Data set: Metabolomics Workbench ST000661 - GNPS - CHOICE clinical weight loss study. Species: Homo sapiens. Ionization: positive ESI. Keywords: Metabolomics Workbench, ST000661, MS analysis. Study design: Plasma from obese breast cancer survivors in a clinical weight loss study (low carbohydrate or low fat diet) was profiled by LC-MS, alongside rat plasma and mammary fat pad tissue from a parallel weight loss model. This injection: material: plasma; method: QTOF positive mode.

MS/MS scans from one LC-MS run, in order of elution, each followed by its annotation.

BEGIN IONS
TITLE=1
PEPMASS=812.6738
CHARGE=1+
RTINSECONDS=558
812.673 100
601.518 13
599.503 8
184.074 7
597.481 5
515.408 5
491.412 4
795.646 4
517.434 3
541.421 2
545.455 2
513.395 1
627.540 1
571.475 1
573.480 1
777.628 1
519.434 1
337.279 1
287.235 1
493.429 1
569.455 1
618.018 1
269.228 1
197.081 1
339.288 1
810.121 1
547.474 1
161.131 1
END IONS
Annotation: The ion is best explained as C51H90NO6+.

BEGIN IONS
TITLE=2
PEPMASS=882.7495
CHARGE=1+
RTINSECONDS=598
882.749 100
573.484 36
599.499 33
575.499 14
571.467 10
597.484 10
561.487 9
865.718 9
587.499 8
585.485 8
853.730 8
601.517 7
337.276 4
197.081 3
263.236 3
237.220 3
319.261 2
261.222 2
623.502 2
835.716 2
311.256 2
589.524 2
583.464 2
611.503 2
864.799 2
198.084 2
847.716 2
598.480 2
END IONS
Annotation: The ion is best explained as C56H100NO6+.

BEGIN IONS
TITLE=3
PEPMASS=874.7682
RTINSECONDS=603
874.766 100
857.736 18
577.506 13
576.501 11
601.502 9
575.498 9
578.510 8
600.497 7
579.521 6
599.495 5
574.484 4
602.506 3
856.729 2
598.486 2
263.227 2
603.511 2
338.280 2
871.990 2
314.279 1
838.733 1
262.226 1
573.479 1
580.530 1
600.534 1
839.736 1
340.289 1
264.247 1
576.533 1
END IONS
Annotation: Unassigned.

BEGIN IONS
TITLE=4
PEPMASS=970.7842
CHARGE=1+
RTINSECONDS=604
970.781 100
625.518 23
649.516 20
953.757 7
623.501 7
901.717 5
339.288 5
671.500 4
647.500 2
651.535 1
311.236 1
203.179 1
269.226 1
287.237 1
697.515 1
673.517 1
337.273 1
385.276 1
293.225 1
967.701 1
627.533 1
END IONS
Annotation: The ion is C63H104NO6+. Class: Glycerolipids.

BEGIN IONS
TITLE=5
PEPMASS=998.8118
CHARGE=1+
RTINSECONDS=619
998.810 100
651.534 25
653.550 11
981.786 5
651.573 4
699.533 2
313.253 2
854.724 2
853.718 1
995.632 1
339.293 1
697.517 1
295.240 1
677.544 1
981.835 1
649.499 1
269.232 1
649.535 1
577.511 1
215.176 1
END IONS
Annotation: Level 3: TG 62:11 | C65H104O6 | [M+NH4]+.

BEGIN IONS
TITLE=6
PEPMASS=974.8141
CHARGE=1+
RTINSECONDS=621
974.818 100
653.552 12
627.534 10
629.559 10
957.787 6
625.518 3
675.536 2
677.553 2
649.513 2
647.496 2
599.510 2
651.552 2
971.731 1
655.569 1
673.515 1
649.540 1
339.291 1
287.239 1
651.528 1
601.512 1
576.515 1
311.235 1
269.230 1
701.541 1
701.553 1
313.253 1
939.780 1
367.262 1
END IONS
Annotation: The ion is C63H108NO6+. Class: Glycerolipids.

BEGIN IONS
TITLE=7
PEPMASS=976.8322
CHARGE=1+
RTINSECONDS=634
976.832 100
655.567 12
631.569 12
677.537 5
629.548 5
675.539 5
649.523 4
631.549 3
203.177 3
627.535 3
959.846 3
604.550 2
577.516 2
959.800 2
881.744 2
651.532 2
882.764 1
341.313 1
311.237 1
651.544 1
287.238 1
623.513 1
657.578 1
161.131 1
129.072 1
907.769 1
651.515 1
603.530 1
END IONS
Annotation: The ion is C63H110NO6+. Class: Glycerolipids.

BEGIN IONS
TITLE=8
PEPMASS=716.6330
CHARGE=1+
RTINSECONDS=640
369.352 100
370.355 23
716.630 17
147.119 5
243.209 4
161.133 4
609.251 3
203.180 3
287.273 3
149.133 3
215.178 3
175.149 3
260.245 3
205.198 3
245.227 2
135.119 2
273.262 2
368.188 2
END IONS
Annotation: Fragments are those of a cholesteryl ester. Mass fits CE 22:5, C49H78O2, as [M+NH4]+.

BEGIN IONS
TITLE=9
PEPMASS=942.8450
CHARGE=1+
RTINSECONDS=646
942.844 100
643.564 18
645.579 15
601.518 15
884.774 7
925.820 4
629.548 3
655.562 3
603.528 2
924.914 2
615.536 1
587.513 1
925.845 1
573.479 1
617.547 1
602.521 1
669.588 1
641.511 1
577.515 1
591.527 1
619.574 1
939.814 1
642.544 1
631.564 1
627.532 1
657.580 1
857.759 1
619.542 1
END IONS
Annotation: The ion is C60H112NO6+. Class: Glycerolipids.

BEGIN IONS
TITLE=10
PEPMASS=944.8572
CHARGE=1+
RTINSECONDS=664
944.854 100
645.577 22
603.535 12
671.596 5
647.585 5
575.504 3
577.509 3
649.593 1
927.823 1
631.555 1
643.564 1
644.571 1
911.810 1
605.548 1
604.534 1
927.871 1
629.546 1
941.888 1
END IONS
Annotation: Precursor ion composition C60H114NO6+; no structure assigned.

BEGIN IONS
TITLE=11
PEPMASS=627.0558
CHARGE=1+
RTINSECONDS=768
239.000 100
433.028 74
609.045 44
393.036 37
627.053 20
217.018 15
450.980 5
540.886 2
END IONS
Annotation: Formula C19H22F3O18P ([M+H]+), rings plus double bonds: 8. No structure assigned.
